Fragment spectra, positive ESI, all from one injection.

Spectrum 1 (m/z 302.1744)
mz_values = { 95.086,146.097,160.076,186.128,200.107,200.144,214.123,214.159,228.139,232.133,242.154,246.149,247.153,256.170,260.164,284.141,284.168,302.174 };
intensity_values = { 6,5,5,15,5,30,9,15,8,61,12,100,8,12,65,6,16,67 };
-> Tentative composition C18H24NO3+. Observed at 3.2 min.
Fragment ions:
95.086 C7H11+
146.097 C10H12N+
160.076 C10H10NO+
186.128 C13H16N+
200.107 C13H14NO+
200.144 C14H18N+
214.123 C14H16NO+ loss of C4H8O2
214.159 C15H20N+ loss of C3H4O3
228.139 C15H18NO+ loss of C3H6O2
232.133 C14H18NO2+ loss of C4H6O
242.154 C16H20NO+ loss of C2H4O2
246.149 C15H20NO2+ loss of C3H4O
256.170 C17H22NO+ loss of CH2O2
260.164 C16H22NO2+ loss of C2H2O
302.174 C18H24NO3+ (precursor)

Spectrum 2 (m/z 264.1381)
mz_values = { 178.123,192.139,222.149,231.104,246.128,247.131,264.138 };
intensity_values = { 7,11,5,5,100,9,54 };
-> Ion C18H18NO+, likely [M+H]+ of C18H17NO; structure open. Observed at 2.9 min.
Fragment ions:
246.128 C18H16N+ loss of H2O
264.138 C18H18NO+ (precursor)

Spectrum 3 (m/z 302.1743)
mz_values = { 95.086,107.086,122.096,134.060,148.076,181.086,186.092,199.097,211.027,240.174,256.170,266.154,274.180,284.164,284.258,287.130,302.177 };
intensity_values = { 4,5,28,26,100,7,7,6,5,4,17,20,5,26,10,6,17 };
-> Ion C18H24NO3+, likely [M+H]+ of C18H23NO3; structure open. Observed at 2.7 min.
Fragment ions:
95.086 C7H11+
107.086 C8H11+
122.096 C8H12N+
134.060 C8H8NO+
148.076 C9H10NO+
181.086 C10H13O3+
186.092 C12H12NO+
240.174 C17H22N+ loss of CH2O3
256.170 C17H22NO+ loss of CH2O2
266.154 C18H20NO+ loss of 2 H2O
274.180 C17H24NO2+ loss of CO
284.164 C18H22NO2+ loss of H2O
302.177 C18H24NO3+ (precursor)

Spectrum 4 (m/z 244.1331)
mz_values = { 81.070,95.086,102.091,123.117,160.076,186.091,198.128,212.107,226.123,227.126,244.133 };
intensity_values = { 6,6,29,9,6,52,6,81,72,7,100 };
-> Ion formula C15H18NO2+; adduct and structure open. Observed at 2.6 min.
Fragment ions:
81.070 C6H9+
95.086 C7H11+
102.091 C5H12NO+
123.117 C9H15+
160.076 C10H10NO+ loss of C5H8O
186.091 C12H12NO+ loss of C3H6O
198.128 C14H16N+ loss of CH2O2
212.107 C14H14NO+ loss of CH4O
226.123 C15H16NO+ loss of H2O
244.133 C15H18NO2+ (precursor)

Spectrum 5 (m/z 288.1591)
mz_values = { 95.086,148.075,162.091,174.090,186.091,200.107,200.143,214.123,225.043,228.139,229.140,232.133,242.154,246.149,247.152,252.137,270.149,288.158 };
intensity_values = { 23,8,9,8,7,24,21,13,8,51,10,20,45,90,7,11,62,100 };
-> Ion C17H22NO3+, likely [M+H]+ of C17H21NO3; structure open. Observed at 3.0 min.
Fragment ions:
95.086 C7H11+
162.091 C10H12NO+
186.091 C12H12NO+
200.107 C13H14NO+ loss of C4H8O2
200.143 C14H18N+ loss of C3H4O3
214.123 C14H16NO+ loss of C3H6O2
228.139 C15H18NO+ loss of C2H4O2
232.133 C14H18NO2+ loss of C3H4O
242.154 C16H20NO+ loss of CH2O2
246.149 C15H20NO2+ loss of C2H2O
270.149 C17H20NO2+ loss of H2O
288.158 C17H22NO3+ (precursor)

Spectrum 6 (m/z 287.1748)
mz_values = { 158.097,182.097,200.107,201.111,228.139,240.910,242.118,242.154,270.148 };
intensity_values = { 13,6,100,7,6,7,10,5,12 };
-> Ion formula C17H23N2O2+; adduct and structure open. Observed at 2.7 min.
Fragment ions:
158.097 C11H12N+
182.097 C13H12N+
200.107 C13H14NO+ loss of C4H9NO
228.139 C15H18NO+ loss of C2H5NO
242.118 C15H16NO2+ loss of C2H7N
242.154 C16H20NO+ loss of CH3NO
270.148 C17H20NO2+ loss of NH3

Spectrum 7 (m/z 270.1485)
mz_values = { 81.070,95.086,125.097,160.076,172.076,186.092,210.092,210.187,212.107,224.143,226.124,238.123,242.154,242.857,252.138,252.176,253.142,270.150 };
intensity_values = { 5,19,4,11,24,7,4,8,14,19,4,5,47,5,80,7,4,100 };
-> Ion formula C17H20NO2+; adduct and structure open. Observed at 2.9 min.
Fragment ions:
81.070 C6H9+
95.086 C7H11+
125.097 C8H13O+
160.076 C10H10NO+
172.076 C11H10NO+ loss of C6H10O
186.092 C12H12NO+ loss of C5H8O
210.092 C14H12NO+ loss of C3H8O
212.107 C14H14NO+ loss of C3H6O
224.143 C16H18N+ loss of CH2O2
226.124 C15H16NO+ loss of C2H4O
238.123 C16H16NO+ loss of CH4O
242.154 C16H20NO+ loss of CO
252.138 C17H18NO+ loss of H2O
270.150 C17H20NO2+ (precursor)

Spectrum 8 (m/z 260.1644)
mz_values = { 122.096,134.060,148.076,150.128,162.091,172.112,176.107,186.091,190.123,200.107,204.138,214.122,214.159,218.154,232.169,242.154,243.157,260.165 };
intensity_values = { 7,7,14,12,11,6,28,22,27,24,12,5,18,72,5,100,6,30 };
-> Ion formula C16H22NO2+; adduct and structure open. Observed at 3.2 min.
Fragment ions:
122.096 C8H12N+
134.060 C8H8NO+
148.076 C9H10NO+
150.128 C10H16N+
162.091 C10H12NO+ loss of C6H10O
172.112 C12H14N+ loss of C4H8O2
176.107 C11H14NO+ loss of C5H8O
186.091 C12H12NO+ loss of C4H10O
190.123 C12H16NO+ loss of C4H6O
200.107 C13H14NO+ loss of C3H8O
204.138 C13H18NO+ loss of C3H4O
214.122 C14H16NO+ loss of C2H6O
214.159 C15H20N+ loss of CH2O2
218.154 C14H20NO+ loss of C2H2O
232.169 C15H22NO+ loss of CO
242.154 C16H20NO+ loss of H2O
260.165 C16H22NO2+ (precursor)

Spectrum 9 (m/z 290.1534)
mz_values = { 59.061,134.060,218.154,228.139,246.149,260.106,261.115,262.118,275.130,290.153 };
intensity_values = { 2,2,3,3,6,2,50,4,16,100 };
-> Formula C20H19NO ([M+H]+), rings plus double bonds: 12. No structure assigned. Observed at 2.6 min.
Fragment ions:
134.060 C8H8NO+
260.106 C18H14NO+ loss of C2H6
261.115 C18H15NO+•
275.130 C19H17NO+•
290.153 C20H20NO+ (precursor)

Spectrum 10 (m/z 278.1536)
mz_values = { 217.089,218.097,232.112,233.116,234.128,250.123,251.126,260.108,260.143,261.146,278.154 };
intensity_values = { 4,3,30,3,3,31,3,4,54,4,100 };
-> Ion formula C19H20NO+; adduct and structure open. Observed at 3.3 min.
Fragment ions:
218.097 C16H12N+ loss of C3H8O
232.112 C17H14N+ loss of C2H6O
234.128 C17H16N+ loss of C2H4O
250.123 C17H16NO+ loss of C2H4
260.143 C19H18N+ loss of H2O
278.154 C19H20NO+ (precursor)

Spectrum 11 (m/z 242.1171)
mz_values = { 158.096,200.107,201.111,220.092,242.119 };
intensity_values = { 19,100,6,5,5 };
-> Ion C15H16NO2+, likely [M+H]+ of C15H15NO2; structure open. Observed at 2.6 min.
Fragment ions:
158.096 C11H12N+ loss of C4H4O2
200.107 C13H14NO+ loss of C2H2O
242.119 C15H16NO2+ (precursor)

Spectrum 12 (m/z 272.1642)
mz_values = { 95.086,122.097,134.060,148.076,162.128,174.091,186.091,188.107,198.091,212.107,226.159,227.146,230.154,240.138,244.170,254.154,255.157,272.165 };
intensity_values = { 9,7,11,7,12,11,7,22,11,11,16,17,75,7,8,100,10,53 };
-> Ion C17H22NO2+, likely [M+H]+ of C17H21NO2; structure open. Observed at 3.3 min.
Fragment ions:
95.086 C7H11+
122.097 C8H12N+
134.060 C8H8NO+
148.076 C9H10NO+
162.128 C11H16N+
174.091 C11H12NO+ loss of C6H10O
186.091 C12H12NO+ loss of C5H10O
188.107 C12H14NO+ loss of C5H8O
198.091 C13H12NO+ loss of C4H10O
212.107 C14H14NO+ loss of C3H8O
226.159 C16H20N+ loss of CH2O2
230.154 C15H20NO+ loss of C2H2O
240.138 C16H18NO+ loss of CH4O
244.170 C16H22NO+ loss of CO
254.154 C17H20NO+ loss of H2O
272.165 C17H22NO2+ (precursor)

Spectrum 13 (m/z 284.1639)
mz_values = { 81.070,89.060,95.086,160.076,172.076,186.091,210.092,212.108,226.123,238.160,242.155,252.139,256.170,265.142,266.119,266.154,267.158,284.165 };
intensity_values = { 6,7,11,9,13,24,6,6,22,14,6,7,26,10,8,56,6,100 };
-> Ion formula C18H22NO2+; adduct and structure open. Observed at 3.1 min.
Fragment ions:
81.070 C6H9+
95.086 C7H11+
160.076 C10H10NO+
172.076 C11H10NO+
186.091 C12H12NO+ loss of C6H10O
210.092 C14H12NO+ loss of C4H10O
212.108 C14H14NO+ loss of C4H8O
226.123 C15H16NO+ loss of C3H6O
238.160 C17H20N+ loss of CH2O2
242.155 C16H20NO+ loss of C2H2O
252.139 C17H18NO+ loss of CH4O
256.170 C17H22NO+ loss of CO
266.154 C18H20NO+ loss of H2O
284.165 C18H22NO2+ (precursor)

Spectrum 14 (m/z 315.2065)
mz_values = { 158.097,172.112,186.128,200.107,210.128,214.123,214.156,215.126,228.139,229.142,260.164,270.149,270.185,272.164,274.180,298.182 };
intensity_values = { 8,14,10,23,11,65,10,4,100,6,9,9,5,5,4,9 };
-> Ion formula C19H27N2O2+; adduct and structure open. Observed at 3.2 min.
Fragment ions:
158.097 C11H12N+
172.112 C12H14N+
186.128 C13H16N+
200.107 C13H14NO+
210.128 C15H16N+
214.123 C14H16NO+
228.139 C15H18NO+ loss of C4H9NO
260.164 C16H22NO2+ loss of C3H5N
270.149 C17H20NO2+ loss of C2H7N
270.185 C18H24NO+ loss of CH3NO
272.164 C17H22NO2+ loss of C2H5N
274.180 C17H24NO2+ loss of C2H3N
298.182 C19H24NO2+ loss of NH3

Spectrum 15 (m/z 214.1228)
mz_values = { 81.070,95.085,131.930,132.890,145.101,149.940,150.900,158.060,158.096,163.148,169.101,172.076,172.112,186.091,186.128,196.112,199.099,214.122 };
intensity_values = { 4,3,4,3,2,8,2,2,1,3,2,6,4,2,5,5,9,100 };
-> Ion formula C14H16NO+; adduct and structure open. Observed at 3.1 min.
Fragment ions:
81.070 C6H9+
95.085 C7H11+
145.101 C11H13+ loss of C3H3NO
158.060 C10H8NO+ loss of C4H8
158.096 C11H12N+ loss of C3H4O
169.101 C13H13+ loss of CH3NO
172.076 C11H10NO+ loss of C3H6
172.112 C12H14N+ loss of C2H2O
186.091 C12H12NO+ loss of C2H4
186.128 C13H16N+ loss of CO
196.112 C14H14N+ loss of H2O
199.099 C13H13NO+•
214.122 C14H16NO+ (precursor)

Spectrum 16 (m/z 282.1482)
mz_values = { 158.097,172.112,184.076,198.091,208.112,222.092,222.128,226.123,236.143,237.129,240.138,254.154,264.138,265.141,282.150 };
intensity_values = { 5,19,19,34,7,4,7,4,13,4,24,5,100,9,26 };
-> Ion formula C18H20NO2+; adduct and structure open. Observed at 3.3 min.
Fragment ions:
158.097 C11H12N+
172.112 C12H14N+
184.076 C12H10NO+ loss of C6H10O
198.091 C13H12NO+ loss of C5H8O
208.112 C15H14N+ loss of C3H6O2
222.092 C15H12NO+ loss of C3H8O
222.128 C16H16N+ loss of C2H4O2
226.123 C15H16NO+ loss of C3H4O
236.143 C17H18N+ loss of CH2O2
240.138 C16H18NO+ loss of C2H2O
254.154 C17H20NO+ loss of CO
264.138 C18H18NO+ loss of H2O
282.150 C18H20NO2+ (precursor)

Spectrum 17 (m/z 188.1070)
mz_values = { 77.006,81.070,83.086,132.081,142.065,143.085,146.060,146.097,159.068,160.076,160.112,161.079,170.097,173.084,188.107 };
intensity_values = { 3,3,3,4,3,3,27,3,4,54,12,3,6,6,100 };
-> Ion C12H14NO+, likely [M+H]+ of C12H13NO; structure open. Observed at 2.7 min.
Fragment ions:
81.070 C6H9+
83.086 C6H11+
132.081 C9H10N+ loss of C3H4O
142.065 C10H8N+ loss of C2H6O
143.085 C11H11+ loss of CH3NO
146.060 C9H8NO+ loss of C3H6
146.097 C10H12N+ loss of C2H2O
160.076 C10H10NO+ loss of C2H4
160.112 C11H14N+ loss of CO
170.097 C12H12N+ loss of H2O
173.084 C11H11NO+•
188.107 C12H14NO+ (precursor)

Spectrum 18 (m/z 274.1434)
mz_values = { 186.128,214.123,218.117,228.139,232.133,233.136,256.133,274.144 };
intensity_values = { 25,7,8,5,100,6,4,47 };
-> Ion C16H20NO3+, likely [M+H]+ of C16H19NO3; structure open. Observed at 2.6 min.
Fragment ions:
186.128 C13H16N+ loss of C3H4O3
214.123 C14H16NO+ loss of C2H4O2
218.117 C13H16NO2+ loss of C3H4O
228.139 C15H18NO+ loss of CH2O2
232.133 C14H18NO2+ loss of C2H2O
256.133 C16H18NO2+ loss of H2O
274.144 C16H20NO3+ (precursor)

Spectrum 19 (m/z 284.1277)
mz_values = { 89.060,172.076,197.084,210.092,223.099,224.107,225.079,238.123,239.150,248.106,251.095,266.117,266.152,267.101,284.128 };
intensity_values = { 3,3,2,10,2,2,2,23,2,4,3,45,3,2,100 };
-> Ion C17H18NO3+, likely [M+H]+ of C17H17NO3; structure open. Observed at 2.8 min.
Fragment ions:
172.076 C11H10NO+
210.092 C14H12NO+ loss of C3H6O2
224.107 C15H14NO+ loss of C2H4O2
238.123 C16H16NO+ loss of CH2O2
248.106 C17H14NO+ loss of 2 H2O
266.117 C17H16NO2+ loss of H2O
267.101 C17H15O3+ loss of NH3
284.128 C17H18NO3+ (precursor)

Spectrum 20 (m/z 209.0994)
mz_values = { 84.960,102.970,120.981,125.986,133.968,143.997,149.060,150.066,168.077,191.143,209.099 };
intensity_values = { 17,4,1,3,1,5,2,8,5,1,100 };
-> No confident match or formula. Observed at 2.5 min.

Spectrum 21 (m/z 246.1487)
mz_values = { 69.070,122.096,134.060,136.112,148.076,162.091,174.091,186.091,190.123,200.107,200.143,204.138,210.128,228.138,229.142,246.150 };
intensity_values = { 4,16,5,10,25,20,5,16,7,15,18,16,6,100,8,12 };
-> Ion formula C15H20NO2+; adduct and structure open. Observed at 2.9 min.
Fragment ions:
69.070 C5H9+
122.096 C8H12N+
134.060 C8H8NO+
136.112 C9H14N+
148.076 C9H10NO+ loss of C6H10O
162.091 C10H12NO+ loss of C5H8O
174.091 C11H12NO+ loss of C4H8O
186.091 C12H12NO+ loss of C3H8O
190.123 C12H16NO+ loss of C3H4O
200.107 C13H14NO+ loss of C2H6O
200.143 C14H18N+ loss of CH2O2
204.138 C13H18NO+ loss of C2H2O
210.128 C15H16N+ loss of 2 H2O
228.138 C15H18NO+ loss of H2O
246.150 C15H20NO2+ (precursor)

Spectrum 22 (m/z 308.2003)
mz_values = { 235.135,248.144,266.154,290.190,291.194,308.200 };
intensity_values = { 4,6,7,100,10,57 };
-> Ion formula C21H26NO+; adduct and structure open. Observed at 3.1 min.
Fragment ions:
248.144 C18H18N+ loss of C3H8O
266.154 C18H20NO+ loss of C3H6
290.190 C21H24N+ loss of H2O
308.200 C21H26NO+ (precursor)

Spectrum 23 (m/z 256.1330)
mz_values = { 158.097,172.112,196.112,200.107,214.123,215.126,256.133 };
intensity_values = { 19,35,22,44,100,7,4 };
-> Ion C16H18NO2+, likely [M+H]+ of C16H17NO2; structure open. Observed at 3.0 min.
Fragment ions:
158.097 C11H12N+ loss of C5H6O2
172.112 C12H14N+ loss of C4H4O2
196.112 C14H14N+ loss of C2H4O2
200.107 C13H14NO+ loss of C3H4O
214.123 C14H16NO+ loss of C2H2O
256.133 C16H18NO2+ (precursor)

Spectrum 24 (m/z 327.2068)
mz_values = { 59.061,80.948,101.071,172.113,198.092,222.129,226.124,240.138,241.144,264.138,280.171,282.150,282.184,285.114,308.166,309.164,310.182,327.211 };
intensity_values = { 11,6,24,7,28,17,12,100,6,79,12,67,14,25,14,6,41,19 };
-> Ion C20H27N2O2+, likely [M+NH4]+ of C20H23NO2; structure open. Observed at 3.2 min.
Fragment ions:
59.061 C2H7N2+
101.071 C4H9N2O+
172.113 C12H14N+
198.092 C13H12NO+
222.129 C16H16N+
226.124 C15H16NO+
240.138 C16H18NO+ loss of C4H9NO
264.138 C18H18NO+ loss of C2H9NO
280.171 C19H22NO+ loss of CH5NO
282.150 C18H20NO2+ loss of C2H7N
282.184 C19H24NO+ loss of CH3NO
310.182 C20H24NO2+ loss of NH3

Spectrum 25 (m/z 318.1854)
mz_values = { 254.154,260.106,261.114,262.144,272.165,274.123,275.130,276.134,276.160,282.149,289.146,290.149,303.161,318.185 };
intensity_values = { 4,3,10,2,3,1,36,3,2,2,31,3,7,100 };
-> Ion C22H24NO+, likely [M+H]+ of C22H23NO; structure open. Observed at 3.1 min.
Fragment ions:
254.154 C17H20NO+ loss of C5H4
260.106 C18H14NO+ loss of C4H10
261.114 C18H15NO+•
274.123 C19H16NO+ loss of C3H8
275.130 C19H17NO+•
289.146 C20H19NO+•
303.161 C21H21NO+•
318.185 C22H24NO+ (precursor)

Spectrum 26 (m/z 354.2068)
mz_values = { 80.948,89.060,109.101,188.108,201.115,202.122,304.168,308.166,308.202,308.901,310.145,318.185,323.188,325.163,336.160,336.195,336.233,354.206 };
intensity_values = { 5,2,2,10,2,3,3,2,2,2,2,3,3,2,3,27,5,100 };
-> Ion formula C22H28NO3+; adduct and structure open. Observed at 2.8 min.
Fragment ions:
109.101 C8H13+
188.108 C12H14NO+
202.122 C13H16NO+
308.166 C20H22NO2+ loss of C2H6O
308.202 C21H26NO+ loss of CH2O2
310.145 C19H20NO3+ loss of C3H8
318.185 C22H24NO+ loss of 2 H2O
323.188 C21H25NO2+•
336.195 C22H26NO2+ loss of H2O
354.206 C22H28NO3+ (precursor)

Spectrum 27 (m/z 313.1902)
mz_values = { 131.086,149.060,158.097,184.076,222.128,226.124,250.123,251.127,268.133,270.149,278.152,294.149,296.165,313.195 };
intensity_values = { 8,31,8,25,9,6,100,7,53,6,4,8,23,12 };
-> Tentative composition C19H25N2O2+. Observed at 3.0 min.
Fragment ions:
131.086 C10H11+
149.060 C9H9O2+
158.097 C11H12N+
184.076 C12H10NO+
222.128 C16H16N+ loss of C3H9NO2
226.124 C15H16NO+ loss of C4H9NO
250.123 C17H16NO+ loss of C2H9NO
268.133 C17H18NO2+ loss of C2H7N
270.149 C17H20NO2+ loss of C2H5N
296.165 C19H22NO2+ loss of NH3
313.195 C19H25N2O2+ (precursor)

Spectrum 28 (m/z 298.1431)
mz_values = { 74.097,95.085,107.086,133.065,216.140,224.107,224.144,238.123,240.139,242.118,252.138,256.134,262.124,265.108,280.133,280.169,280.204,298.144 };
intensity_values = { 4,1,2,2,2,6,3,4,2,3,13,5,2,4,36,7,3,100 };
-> Tentative composition C18H20NO3+. Observed at 3.1 min.
Fragment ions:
74.097 C4H12N+
95.085 C7H11+
107.086 C8H11+
133.065 C9H9O+
216.140 C14H18NO+ loss of C4H2O2
224.107 C15H14NO+ loss of C3H6O2
224.144 C16H18N+ loss of C2H2O3
238.123 C16H16NO+ loss of C2H4O2
240.139 C16H18NO+ loss of C2H2O2
242.118 C15H16NO2+ loss of C3H4O
252.138 C17H18NO+ loss of CH2O2
256.134 C16H18NO2+ loss of C2H2O
262.124 C18H16NO+ loss of 2 H2O
280.133 C18H18NO2+ loss of H2O
298.144 C18H20NO3+ (precursor)

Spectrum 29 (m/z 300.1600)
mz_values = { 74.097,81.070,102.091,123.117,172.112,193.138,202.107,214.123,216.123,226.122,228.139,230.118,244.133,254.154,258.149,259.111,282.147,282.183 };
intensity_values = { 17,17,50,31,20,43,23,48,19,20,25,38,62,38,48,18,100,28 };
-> Tentative composition C18H22NO3+. Observed at 3.3 min.
Fragment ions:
74.097 C4H12N+
81.070 C6H9+
102.091 C5H12NO+
123.117 C9H15+
172.112 C12H14N+
214.123 C14H16NO+ loss of C4H6O2
226.122 C15H16NO+ loss of C3H6O2
228.139 C15H18NO+ loss of C3H4O2
230.118 C14H16NO2+ loss of C4H6O
244.133 C15H18NO2+ loss of C3H4O
254.154 C17H20NO+ loss of CH2O2
258.149 C16H20NO2+ loss of C2H2O
282.147 C18H20NO2+ loss of H2O

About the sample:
Source given for the study: environmental samples
Mass spectrometer: Q Exactive
Preparation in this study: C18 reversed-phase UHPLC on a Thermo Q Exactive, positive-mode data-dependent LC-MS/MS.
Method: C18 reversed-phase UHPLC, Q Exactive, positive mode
Study: EMP 500 Metabolomics
Repository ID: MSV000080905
